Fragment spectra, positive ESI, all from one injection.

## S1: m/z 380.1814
89.0597(12) <C4H9O2+>
133.0859(4) <C6H13O3+>
150.0659(4) <C7H8N3O+>
248.1394(100) <C13H18N3O2+>
Interpretation: C18H26N3O6+; most likely C18H25N3O6 as [M+H]+. No structure assigned. Estimated probability 0.92. Retention 195 s.
Chance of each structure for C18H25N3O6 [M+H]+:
- CCCCCC(=O)Cc1cnc2ccn(C3OC(CO)C(O)C3O)c(=O)n12 44%
- something else 56%

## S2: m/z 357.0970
123.0441(52) <C7H7O2+>
147.0444(10) <C9H7O2+>
189.0546(4) <C11H9O3+>
205.0496(100) <C11H9O4+>
217.0496(38) <C12H9O4+>
219.0648(4) <C12H11O4+>
247.0598(17) <C13H11O5+>
339.0860(5) <C19H15O6+ loss of H2O>
357.0947(10) <C19H17O7+ (precursor)>
Interpretation: C19H17O7+; most likely C19H16O7 as [M+H]+. No structure assigned. Estimated probability 0.98. Retention 204 s.

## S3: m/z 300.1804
71.0495(8) <C4H7O+>
81.0701(10) <C6H9+>
93.0702(8) <C7H9+>
95.0859(7) <C7H11+>
99.0440(52) <C5H7O2+>
101.0598(13) <C5H9O2+>
107.0859(8) <C8H11+>
109.0649(9) <C7H9O+>
134.1046(12)
137.0962(12) <C9H13O+>
156.2045(6)
173.8614(6)
183.1018(7) <C10H15O3+>
205.1227(36) <C13H17O2+ loss of C2H9NO3>
223.1328(64) <C13H19O3+ loss of C2H7NO2>
225.1130(8) <C12H17O4+ loss of C3H9NO>
247.1324(50) <C15H19O3+ loss of 2 H2O + NH3>
265.1433(100) <C15H21O4+ loss of H2O + NH3>
282.1797(9)
283.1537(45) <C15H23O5+ loss of NH3>
Interpretation: C15H26NO5+; most likely C15H22O5 as [M+NH4]+. No structure assigned. Estimated probability 0.96. Retention 214 s.
Chance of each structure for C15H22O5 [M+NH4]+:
- 2,5,8,11,14-Pentadecanepentone, CC(=O)CCC(=O)CCC(=O)CCC(=O)CCC(C)=O 13%
- something else 87%

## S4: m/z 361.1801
81.0337(26) <C5H5O+>
95.0855(5) <C7H11+>
107.0492(100) <C7H7O+>
121.0647(19) <C8H9O+>
133.0648(28) <C9H9O+>
135.0438(7) <C8H7O2+>
145.0647(15) <C10H9O+>
147.0804(20) <C10H11O+>
157.0649(18) <C11H9O+>
159.0806(11) <C11H11O+>
161.0962(9) <C11H13O+>
171.0804(11) <C12H11O+>
173.0964(5) <C12H13O+>
185.0598(44) <C12H9O2+>
185.0957(15) <C13H13O+>
187.0756(18) <C12H11O2+>
187.1117(52) <C13H15O+>
197.0967(7) <C14H13O+>
199.1115(11) <C14H15O+>
213.0910(21) <C14H13O2+>
226.0995(6)
227.1067(33) <C15H15O2+>
239.1429(5) <C17H19O+>
241.1226(5) <C16H17O2+>
267.1379(16) <C18H19O2+ loss of C6H6O>
333.1834(7)
343.1658(8)
361.1789(69) <C24H25O3+ (precursor)>
Interpretation: Formula only (level 4): ion C24H25O3+; adduct uncertain. Retention 231 s.

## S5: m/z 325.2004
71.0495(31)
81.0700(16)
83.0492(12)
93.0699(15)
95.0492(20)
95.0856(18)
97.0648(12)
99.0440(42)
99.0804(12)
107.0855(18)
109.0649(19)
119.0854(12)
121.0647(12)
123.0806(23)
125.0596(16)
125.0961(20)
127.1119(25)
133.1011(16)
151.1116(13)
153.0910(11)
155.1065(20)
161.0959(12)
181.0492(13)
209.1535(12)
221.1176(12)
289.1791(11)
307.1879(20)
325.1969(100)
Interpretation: Unassigned. Retention 233 s.

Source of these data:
Source given for the study: environmental samples
Instrument: Q Exactive
Method: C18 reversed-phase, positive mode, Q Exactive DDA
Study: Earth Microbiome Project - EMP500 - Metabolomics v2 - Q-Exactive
